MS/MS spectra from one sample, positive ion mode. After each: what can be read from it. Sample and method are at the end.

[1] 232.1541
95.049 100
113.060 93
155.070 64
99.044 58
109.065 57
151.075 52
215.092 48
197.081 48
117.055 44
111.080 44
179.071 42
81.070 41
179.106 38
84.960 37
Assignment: Ion C11H22NO4+, likely [M+NH4]+ of C11H18O4; structure open. Estimated probability 0.94. tR 80 s.
Fragment ions: 81.070: C6H9+ | 95.049: C6H7O+ | 99.044: C5H7O2+ | 109.065: C7H9O+ | 111.080: C7H11O+ | 113.060: C6H9O2+ | 117.055: C5H9O3+ | 151.075: C9H11O2+ (C2H11NO2 lost) | 155.070: C8H11O3+ (C3H11NO lost) | 179.106: C11H15O2+ (2 H2O + NH3 lost)

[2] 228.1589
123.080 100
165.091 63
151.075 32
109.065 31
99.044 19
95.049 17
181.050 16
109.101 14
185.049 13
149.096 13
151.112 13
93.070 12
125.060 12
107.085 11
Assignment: Ion C12H22NO3+, likely [M+NH4]+ of C12H18O3; structure open. Estimated probability 0.93. tR 80 s.
Fragment ions: 93.070: C7H9+ | 95.049: C6H7O+ | 99.044: C5H7O2+ | 107.085: C8H11+ | 109.065: C7H9O+ | 109.101: C8H13+ | 125.060: C7H9O2+ | 149.096: C10H13O+ (C2H9NO2 lost) | 151.075: C9H11O2+ (C3H11NO lost) | 151.112: C10H15O+ (C2H7NO2 lost) | 165.091: C10H13O2+ (C2H9NO lost)

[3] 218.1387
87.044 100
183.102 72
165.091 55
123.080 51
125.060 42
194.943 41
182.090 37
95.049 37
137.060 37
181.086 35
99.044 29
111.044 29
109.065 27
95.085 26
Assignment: Ion C10H20NO4+, likely [M+NH4]+ of C10H16O4; structure open. Estimated probability 0.93. tR 80 s.
Fragment ions: 87.044: C4H7O2+ | 95.049: C6H7O+ | 95.085: C7H11+ | 99.044: C5H7O2+ | 109.065: C7H9O+ | 111.044: C6H7O2+ | 125.060: C7H9O2+ (C3H11NO2 lost) | 137.060: C8H9O2+ (C2H11NO2 lost) | 165.091: C10H13O2+ (2 H2O + NH3 lost) | 183.102: C10H15O3+ (H2O + NH3 lost)

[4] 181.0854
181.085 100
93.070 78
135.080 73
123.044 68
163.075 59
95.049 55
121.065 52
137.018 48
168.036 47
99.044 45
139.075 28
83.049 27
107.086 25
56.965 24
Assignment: The ion is C10H13O3+. Estimated probability 1.00. tR 80 s.
Fragment ions: 83.049: C5H7O+ (C5H6O2 lost) | 93.070: C7H9+ (C3H4O3 lost) | 95.049: C6H7O+ (C4H6O2 lost) | 99.044: C5H7O2+ (C5H6O lost) | 107.086: C8H11+ (C2H2O3 lost) | 121.065: C8H9O+ (C2H4O2 lost) | 123.044: C7H7O2+ (C3H6O lost) | 135.080: C9H11O+ (CH2O2 lost) | 139.075: C8H11O2+ (C2H2O lost) | 163.075: C10H11O2+ (H2O lost) | 181.085: C10H13O3+ precursor

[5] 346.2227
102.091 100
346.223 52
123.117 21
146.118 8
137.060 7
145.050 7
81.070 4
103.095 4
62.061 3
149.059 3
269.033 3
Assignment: Ion C17H32NO6+, likely [M+H]+ of C17H31NO6; structure open. Estimated probability 0.95. tR 81 s.
Fragment ions: 102.091: C5H12NO+ | 123.117: C9H15+ | 137.060: C8H9O2+ | 145.050: C6H9O4+ | 146.118: C7H16NO2+ | 346.223: C17H32NO6+ precursor
Structure candidates for C17H31NO6 [M+H]+, most likely first: CC1(C)CC(OC(=O)CCC(=O)OCCO)CC(C)(C)N1CCO (in silico) (16%) | CC1(C)CC(OCCOC(=O)CCC(=O)O)CC(C)(C)N1CCO (in silico) (5%) | none of these (79%)

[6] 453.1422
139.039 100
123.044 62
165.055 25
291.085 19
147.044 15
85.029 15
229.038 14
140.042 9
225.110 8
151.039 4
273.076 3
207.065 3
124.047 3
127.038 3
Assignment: Ion C21H25O11+, likely [M+H]+ of C21H24O11; structure open. Likely class: Flavonoids. Estimated probability 0.97. tR 81 s.
Fragment ions: 85.029: C4H5O2+ | 123.044: C7H7O2+ | 139.039: C7H7O3+ | 147.044: C9H7O2+ | 165.055: C9H9O3+ | 291.085: C15H15O6+
Structure candidates for C21H24O11 [M+H]+, most likely first: Catechin 7-O-glucopyranoside, OCC1OC(Oc2cc(O)c3c(c2)OC(c2ccc(O)c(O)c2)C(O)C3)C(O)C(O)C1O (50%) | Catechin-5-O-glucoside, OCC1OC(Oc2cc(O)cc3c2CC(O)C(c2ccc(O)c(O)c2)O3)C(O)C(O)C1O (17%) | Catechin 4'-O-glucopyranoside, OCC1OC(Oc2ccc(C3Oc4cc(O)cc(O)c4CC3O)cc2O)C(O)C(O)C1O (7%) | Catechin 3'-glucoside, OCC1OC(Oc2cc(C3Oc4cc(O)cc(O)c4CC3O)ccc2O)C(O)C(O)C1O (5%) | none of these (21%)

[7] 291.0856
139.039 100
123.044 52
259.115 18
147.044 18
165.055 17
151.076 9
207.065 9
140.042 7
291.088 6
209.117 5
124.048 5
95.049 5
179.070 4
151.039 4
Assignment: C15H14O6, seen as [M+H]+. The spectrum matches epicatechin, Oc1cc(O)c2c(c1)OC(c1ccc(O)c(O)c1)C(O)C2 (MSI level 2). The spectrum does not separate it from 3`,4,4`,5,7-Pentahydroxyflavan (Oc1cc(O)c2c(c1)OC(c1ccc(O)c(O)c1)CC2O). (Flavonoids) Possibly an in-source product of scan 6. tR 82 s.
Fragment ions: 95.049: C6H7O+ | 123.044: C7H7O2+ | 139.039: C7H7O3+ | 147.044: C9H7O2+ | 151.039: C8H7O3+ | 165.055: C9H9O3+ | 179.070: C10H11O3+ | 207.065: C11H11O4+ (C4H4O2 lost) | 291.088: C15H15O6+ precursor

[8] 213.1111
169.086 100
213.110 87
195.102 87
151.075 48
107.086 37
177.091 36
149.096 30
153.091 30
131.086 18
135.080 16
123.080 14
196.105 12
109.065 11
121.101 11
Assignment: No confident match or formula. tR 83 s.

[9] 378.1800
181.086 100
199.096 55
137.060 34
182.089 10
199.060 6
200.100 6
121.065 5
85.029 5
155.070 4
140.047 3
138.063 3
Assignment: No confident match or formula. tR 84 s.

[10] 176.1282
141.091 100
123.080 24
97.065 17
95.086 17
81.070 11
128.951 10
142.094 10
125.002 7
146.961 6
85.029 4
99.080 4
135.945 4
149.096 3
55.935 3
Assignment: Ion C8H18NO3+, likely [M+NH4]+ of C8H14O3; structure open. Estimated probability 0.94. tR 84 s.
Fragment ions: 81.070: C6H9+ (C2H9NO3 lost) | 85.029: C4H5O2+ (C4H13NO lost) | 95.086: C7H11+ (CH7NO3 lost) | 97.065: C6H9O+ (C2H9NO2 lost) | 99.080: C6H11O+ (C2H7NO2 lost) | 141.091: C8H13O2+ (H2O + NH3 lost)
Structure candidates for C8H14O3 [M+NH4]+, most likely first: 5-ethyl-5-[(1R)-1-hydroxyethyl]oxolan-2-one, CCC1(C(C)O)CCC(=O)O1 (5%) | 4-ethyl-5-oxohexanoic acid, CCC(CCC(=O)O)C(C)=O (5%) | 6-(1-hydroxyethyl)-5-methyloxan-2-one, CC(O)C1OC(=O)CCC1C (4%) | none of these (86%)

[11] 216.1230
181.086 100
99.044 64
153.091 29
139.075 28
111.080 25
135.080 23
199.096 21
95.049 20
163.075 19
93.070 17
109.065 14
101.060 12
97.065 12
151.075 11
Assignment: Ion C10H18NO4+, likely [M+NH4]+ of C10H14O4; structure open. Estimated probability 1.00. tR 85 s.
Fragment ions: 93.070: C7H9+ | 95.049: C6H7O+ | 97.065: C6H9O+ | 99.044: C5H7O2+ | 101.060: C5H9O2+ | 109.065: C7H9O+ | 111.080: C7H11O+ | 135.080: C9H11O+ (CH7NO3 lost) | 139.075: C8H11O2+ (C2H7NO2 lost) | 151.075: C9H11O2+ (CH7NO2 lost) | 153.091: C9H13O2+ (CH5NO2 lost) | 163.075: C10H11O2+ (2 H2O + NH3 lost) | 181.086: C10H13O3+ (H2O + NH3 lost) | 199.096: C10H15O4+ (NH3 lost)
Structure candidates for C10H14O4 [M+NH4]+, most likely first: 1-(2-methyl-5-oxooxolan-2-yl)pentane-1,4-dione, CC(=O)CCC(=O)C1(C)CCC(=O)O1 (23%) | CC1C2OC3(C)CC(=O)C1CC3(O)O2 (3%) | none of these (74%)

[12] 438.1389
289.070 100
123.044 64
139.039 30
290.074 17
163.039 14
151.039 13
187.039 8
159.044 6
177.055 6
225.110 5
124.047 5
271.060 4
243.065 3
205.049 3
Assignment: Ion C20H24NO10+, likely [M+NH4]+ of C20H20O10; structure open. Likely class: Flavonoids. Estimated probability 0.99. tR 86 s.
Fragment ions: 123.044: C7H7O2+ | 139.039: C7H7O3+ | 151.039: C8H7O3+ | 159.044: C10H7O2+ | 163.039: C9H7O3+ | 177.055: C10H9O3+ | 187.039: C11H7O3+ | 289.070: C15H13O6+

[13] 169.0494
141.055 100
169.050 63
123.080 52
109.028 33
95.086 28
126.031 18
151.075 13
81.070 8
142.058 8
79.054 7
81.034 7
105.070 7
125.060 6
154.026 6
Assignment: Ion C8H9O4+, likely [M+H]+ of C8H8O4; structure open. Estimated probability 0.96. tR 88 s.
Fragment ions: 79.054: C6H7+ (C2H2O4 lost) | 81.034: C5H5O+ (C3H4O3 lost) | 81.070: C6H9+ (C2O4 lost) | 109.028: C6H5O2+ (C2H4O2 lost) | 125.060: C7H9O2+ (CO2 lost) | 126.031: C6H6O3+• | 141.055: C7H9O3+ (CO lost) | 169.050: C8H9O4+ precursor
Structure candidates for C8H8O4 [M+H]+, most likely first: 2,6-Dimethoxyquinone, COC1=CC(=O)C=C(OC)C1=O (18%) | 2,5-Dimethoxy-1,4-benzoquinone, COC1=CC(=O)C(OC)=CC1=O (14%) | 4,5-dimethoxycyclohexa-3,5-diene-1,2-dione, COC1=CC(=O)C(=O)C=C1OC (5%) | 3,5-dimethoxycyclohexa-3,5-diene-1,2-dione, COC1=CC(=O)C(=O)C(OC)=C1 (4%) | none of these (59%)

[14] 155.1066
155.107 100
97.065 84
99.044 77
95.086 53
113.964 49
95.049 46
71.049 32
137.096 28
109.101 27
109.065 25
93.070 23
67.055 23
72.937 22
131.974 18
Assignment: The ion is C9H15O2+. Estimated probability 1.00. tR 89 s.
Fragment ions: 67.055: C5H7+ (C4H8O2 lost) | 71.049: C4H7O+ (C5H8O lost) | 93.070: C7H9+ (C2H6O2 lost) | 95.049: C6H7O+ (C3H8O lost) | 95.086: C7H11+ (C2H4O2 lost) | 97.065: C6H9O+ (C3H6O lost) | 99.044: C5H7O2+ (C4H8 lost) | 109.065: C7H9O+ (C2H6O lost) | 109.101: C8H13+ (CH2O2 lost) | 137.096: C9H13O+ (H2O lost) | 155.107: C9H15O2+ precursor

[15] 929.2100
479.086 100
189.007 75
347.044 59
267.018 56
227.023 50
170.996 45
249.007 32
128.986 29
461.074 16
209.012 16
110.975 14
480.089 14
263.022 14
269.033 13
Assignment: Unknown. tR 89 s.

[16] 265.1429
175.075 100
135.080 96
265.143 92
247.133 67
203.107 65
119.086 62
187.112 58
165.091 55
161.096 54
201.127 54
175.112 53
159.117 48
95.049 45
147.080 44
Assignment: The ion is C15H21O4+. Estimated probability 1.00. tR 89 s.
Fragment ions: 95.049: C6H7O+ | 119.086: C9H11+ | 135.080: C9H11O+ | 147.080: C10H11O+ | 159.117: C12H15+ | 161.096: C11H13O+ | 165.091: C10H13O2+ | 175.075: C11H11O2+ (C4H10O2 lost) | 175.112: C12H15O+ (C3H6O3 lost) | 187.112: C13H15O+ (C2H6O3 lost) | 201.127: C14H17O+ (CH2O2 + H2O lost) | 203.107: C13H15O2+ (C2H6O2 lost) | 247.133: C15H19O3+ (H2O lost) | 265.143: C15H21O4+ precursor

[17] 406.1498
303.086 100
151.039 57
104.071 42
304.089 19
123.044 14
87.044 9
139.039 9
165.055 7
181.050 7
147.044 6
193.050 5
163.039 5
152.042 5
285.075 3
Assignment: Ion C20H24NO8+, likely [M+H]+ of C20H23NO8; structure open. Likely class: Flavonoids. Estimated probability 0.95. tR 89 s.
Fragment ions: 87.044: C4H7O2+ | 104.071: C4H10NO2+ | 123.044: C7H7O2+ | 139.039: C7H7O3+ | 147.044: C9H7O2+ | 151.039: C8H7O3+ | 163.039: C9H7O3+ | 165.055: C9H9O3+ | 181.050: C9H9O4+ | 193.050: C10H9O4+ | 303.086: C16H15O6+
Structure candidates for C20H23NO8 [M+H]+, most likely first: O=C(O)CCCNCc1c(O)cc(O)c2c1OC(c1ccc(O)c(O)c1)C(O)C2 (in silico) (20%) | none of these (80%)

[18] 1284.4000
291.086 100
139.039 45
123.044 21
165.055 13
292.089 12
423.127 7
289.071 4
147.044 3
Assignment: No annotation. tR 90 s.

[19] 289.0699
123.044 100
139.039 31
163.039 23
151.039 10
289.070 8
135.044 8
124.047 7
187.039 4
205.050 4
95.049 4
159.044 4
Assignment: Ion C15H13O6+, likely [M+H]+ of C15H12O6; structure open. Estimated probability 0.97. tR 90 s.
Fragment ions: 123.044: C7H7O2+ | 135.044: C8H7O2+ | 139.039: C7H7O3+ | 151.039: C8H7O3+ | 163.039: C9H7O3+ | 187.039: C11H7O3+ | 289.070: C15H13O6+ precursor

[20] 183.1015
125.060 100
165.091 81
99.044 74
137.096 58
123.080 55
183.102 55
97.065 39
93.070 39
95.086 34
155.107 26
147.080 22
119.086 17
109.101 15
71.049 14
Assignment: The ion is C10H15O3+. Estimated probability 1.00. tR 90 s.
Fragment ions: 71.049: C4H7O+ | 93.070: C7H9+ (C3H6O3 lost) | 95.086: C7H11+ (C3H4O3 lost) | 97.065: C6H9O+ (C4H6O2 lost) | 99.044: C5H7O2+ (C5H8O lost) | 109.101: C8H13+ (C2H2O3 lost) | 119.086: C9H11+ (CH2O2 + H2O lost) | 125.060: C7H9O2+ (C3H6O lost) | 137.096: C9H13O+ (CH2O2 lost) | 147.080: C10H11O+ (2 H2O lost) | 155.107: C9H15O2+ (CO lost) | 165.091: C10H13O2+ (H2O lost) | 183.102: C10H15O3+ precursor

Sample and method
Organism or sample type: Homo sapiens
MS platform: Q Exactive
Run details: time: day 7; extract: ethanol-water (9:1); material: arm skin swab; method: C18 reverse phase, positive ESI, Q Exactive
